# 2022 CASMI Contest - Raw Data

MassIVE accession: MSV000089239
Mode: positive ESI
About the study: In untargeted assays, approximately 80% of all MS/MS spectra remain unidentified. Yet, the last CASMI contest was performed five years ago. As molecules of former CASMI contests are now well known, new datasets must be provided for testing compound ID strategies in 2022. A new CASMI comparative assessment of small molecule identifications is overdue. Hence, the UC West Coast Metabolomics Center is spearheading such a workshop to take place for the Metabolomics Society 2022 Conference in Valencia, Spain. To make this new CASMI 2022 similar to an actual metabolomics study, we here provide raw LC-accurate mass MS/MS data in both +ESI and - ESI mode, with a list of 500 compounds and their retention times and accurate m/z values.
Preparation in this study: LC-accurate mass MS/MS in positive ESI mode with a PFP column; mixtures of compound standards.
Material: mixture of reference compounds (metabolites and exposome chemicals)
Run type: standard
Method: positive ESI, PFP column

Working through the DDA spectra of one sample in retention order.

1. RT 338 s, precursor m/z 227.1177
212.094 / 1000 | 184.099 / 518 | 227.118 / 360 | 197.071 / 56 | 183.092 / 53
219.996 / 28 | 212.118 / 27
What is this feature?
The ion is C14H15N2O+. Confidence 1.00.
Annotated peaks: 183.092 C12H11N2+ (C2H4O lost); 184.099 C12H12N2+•; 197.071 C12H9N2O+ (C2H6 lost); 212.094 C13H12N2O+•; 227.118 C14H15N2O+ (precursor)

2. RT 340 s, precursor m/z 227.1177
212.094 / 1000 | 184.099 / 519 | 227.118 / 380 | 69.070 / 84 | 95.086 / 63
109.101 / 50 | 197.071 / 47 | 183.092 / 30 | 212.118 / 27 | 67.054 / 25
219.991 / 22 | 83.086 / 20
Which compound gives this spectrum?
The ion is C14H15N2O+. Confidence 1.00.
Annotated peaks: 69.070 C5H9+; 95.086 C7H11+; 184.099 C12H12N2+•; 197.071 C12H9N2O+ (C2H6 lost); 212.094 C13H12N2O+•; 227.118 C14H15N2O+ (precursor)

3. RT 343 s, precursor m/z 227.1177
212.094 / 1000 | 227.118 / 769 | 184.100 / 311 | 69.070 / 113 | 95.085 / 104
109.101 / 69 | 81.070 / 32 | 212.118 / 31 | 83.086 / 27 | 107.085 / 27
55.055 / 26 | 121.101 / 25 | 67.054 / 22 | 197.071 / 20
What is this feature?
The ion is C14H15N2O+. Confidence 1.00.
Annotated peaks: 69.070 C5H9+; 95.085 C7H11+; 184.100 C12H12N2+•; 212.094 C13H12N2O+•; 227.118 C14H15N2O+ (precursor)

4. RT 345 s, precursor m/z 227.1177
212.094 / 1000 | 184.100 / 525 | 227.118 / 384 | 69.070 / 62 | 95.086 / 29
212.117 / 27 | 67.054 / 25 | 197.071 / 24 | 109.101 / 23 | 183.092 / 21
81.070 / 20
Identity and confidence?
The ion is C14H15N2O+. Class: Harmala alkaloids. Confidence 1.00.
Annotated peaks: 69.070 C5H9+; 184.100 C12H12N2+•; 212.094 C13H12N2O+•; 227.118 C14H15N2O+ (precursor)

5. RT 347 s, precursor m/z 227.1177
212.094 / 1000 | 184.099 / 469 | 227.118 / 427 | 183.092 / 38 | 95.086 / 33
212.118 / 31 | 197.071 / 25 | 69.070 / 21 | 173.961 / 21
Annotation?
The ion is C14H15N2O+. Confidence 1.00.
Annotated peaks: 184.099 C12H12N2+•; 212.094 C13H12N2O+•; 227.118 C14H15N2O+ (precursor)

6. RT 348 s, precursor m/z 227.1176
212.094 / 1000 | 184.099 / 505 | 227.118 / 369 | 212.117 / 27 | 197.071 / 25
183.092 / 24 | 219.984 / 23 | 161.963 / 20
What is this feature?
The ion is C14H15N2O+. Confidence 1.00.
Annotated peaks: 184.099 C12H12N2+•; 212.094 C13H12N2O+•; 227.118 C14H15N2O+ (precursor)

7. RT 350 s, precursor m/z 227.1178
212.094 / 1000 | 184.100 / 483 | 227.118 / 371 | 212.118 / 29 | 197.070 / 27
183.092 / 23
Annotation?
The ion is C14H15N2O+. Confidence 1.00.
Annotated peaks: 184.100 C12H12N2+•; 212.094 C13H12N2O+•; 227.118 C14H15N2O+ (precursor)

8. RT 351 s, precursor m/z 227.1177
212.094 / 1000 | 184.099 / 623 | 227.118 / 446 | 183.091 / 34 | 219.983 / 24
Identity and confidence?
The ion is C14H15N2O+. Class: Harmala alkaloids. Confidence 1.00.
Annotated peaks: 184.099 C12H12N2+•; 212.094 C13H12N2O+•; 227.118 C14H15N2O+ (precursor)

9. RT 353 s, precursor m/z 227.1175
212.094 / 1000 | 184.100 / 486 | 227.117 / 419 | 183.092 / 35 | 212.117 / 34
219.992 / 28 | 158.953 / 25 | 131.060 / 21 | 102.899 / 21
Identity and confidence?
The ion is C14H15N2O+. Confidence 1.00.
Annotated peaks: 184.100 C12H12N2+•; 212.094 C13H12N2O+•; 227.117 C14H15N2O+ (precursor)

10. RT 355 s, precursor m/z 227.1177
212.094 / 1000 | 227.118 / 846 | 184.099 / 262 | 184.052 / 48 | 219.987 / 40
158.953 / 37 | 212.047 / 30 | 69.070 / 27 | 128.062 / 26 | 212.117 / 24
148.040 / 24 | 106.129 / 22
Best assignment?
The ion is C14H15N2O+. Class: Harmala alkaloids. Confidence 1.00.
Annotated peaks: 184.099 C12H12N2+•; 212.094 C13H12N2O+•; 227.118 C14H15N2O+ (precursor)

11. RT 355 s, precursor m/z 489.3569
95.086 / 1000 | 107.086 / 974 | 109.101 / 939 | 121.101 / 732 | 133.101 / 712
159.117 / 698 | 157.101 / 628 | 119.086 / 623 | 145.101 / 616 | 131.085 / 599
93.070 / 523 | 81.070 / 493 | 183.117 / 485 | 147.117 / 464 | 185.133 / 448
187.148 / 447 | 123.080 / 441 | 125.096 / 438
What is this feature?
The ion is C30H49O5+. Confidence 1.00.
Annotated peaks: 81.070 C6H9+; 93.070 C7H9+; 95.086 C7H11+; 107.086 C8H11+; 109.101 C8H13+; 119.086 C9H11+; 121.101 C9H13+; 123.080 C8H11O+; 125.096 C8H13O+; 131.085 C10H11+; 133.101 C10H13+; 145.101 C11H13+; 147.117 C11H15+; 157.101 C12H13+; 159.117 C12H15+; 183.117 C14H15+; 185.133 C14H17+; 187.148 C14H19+

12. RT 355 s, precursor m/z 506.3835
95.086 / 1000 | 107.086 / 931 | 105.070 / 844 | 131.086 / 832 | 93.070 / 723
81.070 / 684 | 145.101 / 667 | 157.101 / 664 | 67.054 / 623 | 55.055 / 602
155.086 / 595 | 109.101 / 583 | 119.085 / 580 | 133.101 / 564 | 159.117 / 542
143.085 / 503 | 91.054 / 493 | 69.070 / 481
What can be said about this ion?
The ion is C30H52NO5+. Confidence 1.00.
Annotated peaks: 55.055 C4H7+; 67.054 C5H7+; 69.070 C5H9+; 81.070 C6H9+; 91.054 C7H7+; 93.070 C7H9+; 95.086 C7H11+; 105.070 C8H9+; 107.086 C8H11+; 109.101 C8H13+; 119.085 C9H11+; 131.086 C10H11+; 133.101 C10H13+; 143.085 C11H11+; 145.101 C11H13+; 155.086 C12H11+; 157.101 C12H13+; 159.117 C12H15+

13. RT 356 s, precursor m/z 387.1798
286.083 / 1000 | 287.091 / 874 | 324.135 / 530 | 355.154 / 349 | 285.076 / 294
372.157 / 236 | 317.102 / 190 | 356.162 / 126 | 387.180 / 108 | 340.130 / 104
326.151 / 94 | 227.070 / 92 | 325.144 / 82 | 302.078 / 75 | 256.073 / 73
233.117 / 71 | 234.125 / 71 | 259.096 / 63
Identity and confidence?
The ion is C22H27O6+. Class: Tannins. Confidence 1.00.
Annotated peaks: 227.070 C14H11O3+; 233.117 C14H17O3+; 259.096 C15H15O4+; 285.076 C16H13O5+; 286.083 C16H14O5+•; 287.091 C16H15O5+; 317.102 C17H17O6+ (C5H10 lost); 324.135 C20H20O4+•; 325.144 C20H21O4+ (C2H6O2 lost); 340.130 C20H20O5+•; 355.154 C21H23O5+ (CH4O lost); 356.162 C21H24O5+•; 372.157 C21H24O6+•; 387.180 C22H27O6+ (precursor)

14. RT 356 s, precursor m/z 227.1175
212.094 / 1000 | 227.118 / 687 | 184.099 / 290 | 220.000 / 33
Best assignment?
The ion is C14H15N2O+. Confidence 1.00.
Annotated peaks: 184.099 C12H12N2+•; 212.094 C13H12N2O+•; 227.118 C14H15N2O+ (precursor)

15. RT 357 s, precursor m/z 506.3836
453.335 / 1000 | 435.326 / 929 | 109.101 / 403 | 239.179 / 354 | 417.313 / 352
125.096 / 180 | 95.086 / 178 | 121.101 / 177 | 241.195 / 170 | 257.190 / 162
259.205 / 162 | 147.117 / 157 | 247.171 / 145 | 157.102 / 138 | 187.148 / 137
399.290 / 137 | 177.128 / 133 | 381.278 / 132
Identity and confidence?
C30H52NO5+; most likely C30H48O5 as [M+NH4]+. No structure assigned. Confidence 0.97.
Structure candidates for C30H48O5 [M+NH4]+, most likely first: CC1CC2OC3(OC2C(C)(C)O)C1C1(C)CCC24CC25CCC(O)C(C)(C)C5CCC4C1(C)C3O 15%; CC1CC(C2OC2(C)C)OC2(O)C1C1(C)CCC34CC35CCC(O)C(C)(C)C5CCC4C1(C)C2O 5%; CC1CC2OC3(OC(C)(C)C2O)C1C1(C)CCC24CC25CCC(O)C(C)(C)C5CCC4C1(C)C3O 4%; none of these 76%
Annotated peaks: 95.086 C7H11+; 109.101 C8H13+; 121.101 C9H13+; 125.096 C8H13O+; 147.117 C11H15+; 157.102 C12H13+; 177.128 C12H17O+; 187.148 C14H19+; 239.179 C18H23+; 241.195 C18H25+; 257.190 C18H25O+; 259.205 C18H27O+; 435.326 C30H43O2+ (H9NO3 lost); 453.335 C30H45O3+ (2 H2O + NH3 lost)

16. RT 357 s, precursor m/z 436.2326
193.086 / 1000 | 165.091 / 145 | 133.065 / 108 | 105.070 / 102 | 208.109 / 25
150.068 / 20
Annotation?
C23H34NO7+; most likely C23H30O7 as [M+NH4]+. No structure assigned. Confidence 0.99.
Structure candidates for C23H30O7 [M+NH4]+, most likely first: CC=Cc1cc(OC)c(OC(C)C(O)c2cc(OC)c(OC)c(OC)c2)c(OC)c1 47%; none of these 53%
Annotated peaks: 105.070 C8H9+; 133.065 C9H9O+; 165.091 C10H13O2+; 193.086 C11H13O3+

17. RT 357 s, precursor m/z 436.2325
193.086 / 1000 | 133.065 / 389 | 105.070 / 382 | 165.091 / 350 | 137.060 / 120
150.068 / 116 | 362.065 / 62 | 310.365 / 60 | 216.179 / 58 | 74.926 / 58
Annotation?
C23H34NO7+; most likely C23H30O7 as [M+NH4]+. No structure assigned. Confidence 0.98.
Structure candidates for C23H30O7 [M+NH4]+, most likely first: CC=Cc1cc(OC)c(OC(C)C(O)c2cc(OC)c(OC)c(OC)c2)c(OC)c1 47%; none of these 53%
Annotated peaks: 105.070 C8H9+; 133.065 C9H9O+; 137.060 C8H9O2+; 150.068 C9H10O2+•; 165.091 C10H13O2+; 193.086 C11H13O3+

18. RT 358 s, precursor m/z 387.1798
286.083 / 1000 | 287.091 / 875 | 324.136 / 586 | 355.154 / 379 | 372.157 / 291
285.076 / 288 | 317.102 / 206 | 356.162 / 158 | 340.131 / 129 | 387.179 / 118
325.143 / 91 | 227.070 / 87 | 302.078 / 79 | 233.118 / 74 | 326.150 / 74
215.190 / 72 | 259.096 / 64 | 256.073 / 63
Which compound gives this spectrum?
The ion is C22H27O6+. Confidence 1.00.
Annotated peaks: 227.070 C14H11O3+; 259.096 C15H15O4+; 285.076 C16H13O5+; 286.083 C16H14O5+•; 287.091 C16H15O5+; 317.102 C17H17O6+ (C5H10 lost); 324.136 C20H20O4+•; 325.143 C20H21O4+ (C2H6O2 lost); 340.131 C20H20O5+•; 355.154 C21H23O5+ (CH4O lost); 356.162 C21H24O5+•; 372.157 C21H24O6+•; 387.179 C22H27O6+ (precursor)

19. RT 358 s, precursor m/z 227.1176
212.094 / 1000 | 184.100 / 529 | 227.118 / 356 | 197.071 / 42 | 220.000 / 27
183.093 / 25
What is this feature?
The ion is C14H15N2O+. Class: Harmala alkaloids. Confidence 1.00.
Annotated peaks: 184.100 C12H12N2+•; 197.071 C12H9N2O+ (C2H6 lost); 212.094 C13H12N2O+•; 227.118 C14H15N2O+ (precursor)

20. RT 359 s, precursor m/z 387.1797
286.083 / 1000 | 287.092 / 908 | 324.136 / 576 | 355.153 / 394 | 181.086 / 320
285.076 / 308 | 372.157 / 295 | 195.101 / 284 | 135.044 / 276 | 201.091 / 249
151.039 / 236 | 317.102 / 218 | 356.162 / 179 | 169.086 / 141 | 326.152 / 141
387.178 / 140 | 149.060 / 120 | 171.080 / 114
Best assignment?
The ion is C22H27O6+. Class: Tannins. Confidence 1.00.
Annotated peaks: 135.044 C8H7O2+; 149.060 C9H9O2+; 151.039 C8H7O3+; 169.086 C9H13O3+; 171.080 C12H11O+; 181.086 C10H13O3+; 195.101 C11H15O3+; 201.091 C13H13O2+; 285.076 C16H13O5+; 286.083 C16H14O5+•; 287.092 C16H15O5+; 317.102 C17H17O6+ (C5H10 lost); 324.136 C20H20O4+•; 326.152 C20H22O4+•; 355.153 C21H23O5+ (CH4O lost); 356.162 C21H24O5+•; 372.157 C21H24O6+•; 387.178 C22H27O6+ (precursor)

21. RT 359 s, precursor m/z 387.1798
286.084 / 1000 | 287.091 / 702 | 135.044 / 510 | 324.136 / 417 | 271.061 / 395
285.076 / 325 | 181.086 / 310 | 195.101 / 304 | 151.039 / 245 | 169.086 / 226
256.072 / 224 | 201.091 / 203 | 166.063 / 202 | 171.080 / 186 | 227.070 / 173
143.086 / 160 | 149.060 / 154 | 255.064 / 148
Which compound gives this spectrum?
The ion is C22H27O6+. Confidence 1.00.
Annotated peaks: 135.044 C8H7O2+; 143.086 C11H11+; 149.060 C9H9O2+; 151.039 C8H7O3+; 166.063 C9H10O3+•; 169.086 C9H13O3+; 171.080 C12H11O+; 181.086 C10H13O3+; 195.101 C11H15O3+; 201.091 C13H13O2+; 227.070 C14H11O3+; 255.064 C15H11O4+; 256.072 C15H12O4+•; 271.061 C15H11O5+; 285.076 C16H13O5+; 286.084 C16H14O5+•; 287.091 C16H15O5+; 324.136 C20H20O4+•

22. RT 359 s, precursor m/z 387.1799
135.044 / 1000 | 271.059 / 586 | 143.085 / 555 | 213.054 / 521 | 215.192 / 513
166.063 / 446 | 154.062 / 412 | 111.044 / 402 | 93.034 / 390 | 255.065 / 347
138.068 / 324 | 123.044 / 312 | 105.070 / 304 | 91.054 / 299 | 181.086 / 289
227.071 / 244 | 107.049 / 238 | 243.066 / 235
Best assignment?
The ion is C22H27O6+. Confidence 0.96.
Annotated peaks: 91.054 C7H7+; 93.034 C6H5O+; 105.070 C8H9+; 107.049 C7H7O+; 111.044 C6H7O2+; 123.044 C7H7O2+; 135.044 C8H7O2+; 138.068 C8H10O2+•; 143.085 C11H11+; 154.062 C8H10O3+•; 166.063 C9H10O3+•; 181.086 C10H13O3+; 213.054 C13H9O3+; 227.071 C14H11O3+; 243.066 C14H11O4+; 255.065 C15H11O4+; 271.059 C15H11O5+

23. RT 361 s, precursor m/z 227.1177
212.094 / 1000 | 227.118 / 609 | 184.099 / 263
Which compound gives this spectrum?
The ion is C14H15N2O+. Class: Harmala alkaloids. Confidence 0.99.
Annotated peaks: 184.099 C12H12N2+•; 212.094 C13H12N2O+•; 227.118 C14H15N2O+ (precursor)

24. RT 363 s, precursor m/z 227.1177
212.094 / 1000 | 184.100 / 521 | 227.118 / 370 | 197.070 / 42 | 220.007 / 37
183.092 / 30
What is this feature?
The ion is C14H15N2O+. Class: Harmala alkaloids. Confidence 1.00.
Annotated peaks: 184.100 C12H12N2+•; 197.070 C12H9N2O+ (C2H6 lost); 212.094 C13H12N2O+•; 227.118 C14H15N2O+ (precursor)

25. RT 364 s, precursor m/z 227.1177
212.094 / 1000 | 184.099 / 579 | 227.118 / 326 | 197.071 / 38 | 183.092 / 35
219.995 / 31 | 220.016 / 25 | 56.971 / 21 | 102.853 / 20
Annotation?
The ion is C14H15N2O+. Confidence 1.00.
Annotated peaks: 184.099 C12H12N2+•; 212.094 C13H12N2O+•; 227.118 C14H15N2O+ (precursor)

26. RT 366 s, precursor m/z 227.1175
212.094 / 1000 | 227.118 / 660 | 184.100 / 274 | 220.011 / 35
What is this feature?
The ion is C14H15N2O+. Confidence 1.00.
Annotated peaks: 184.100 C12H12N2+•; 212.094 C13H12N2O+•; 227.118 C14H15N2O+ (precursor)

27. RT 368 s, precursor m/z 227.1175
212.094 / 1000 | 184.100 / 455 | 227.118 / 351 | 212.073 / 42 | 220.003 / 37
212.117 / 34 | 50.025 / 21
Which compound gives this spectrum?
The ion is C14H15N2O+. Confidence 1.00.
Annotated peaks: 184.100 C12H12N2+•; 212.094 C13H12N2O+•; 227.118 C14H15N2O+ (precursor)

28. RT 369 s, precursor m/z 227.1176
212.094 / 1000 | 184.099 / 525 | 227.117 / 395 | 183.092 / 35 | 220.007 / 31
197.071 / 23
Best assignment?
The ion is C14H15N2O+. Confidence 1.00.
Annotated peaks: 184.099 C12H12N2+•; 212.094 C13H12N2O+•; 227.117 C14H15N2O+ (precursor)

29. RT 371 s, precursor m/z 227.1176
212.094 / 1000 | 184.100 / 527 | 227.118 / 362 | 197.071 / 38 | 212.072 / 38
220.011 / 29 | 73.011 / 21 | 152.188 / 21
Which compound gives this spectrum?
The ion is C14H15N2O+. Confidence 1.00.
Annotated peaks: 184.100 C12H12N2+•; 212.094 C13H12N2O+•; 227.118 C14H15N2O+ (precursor)
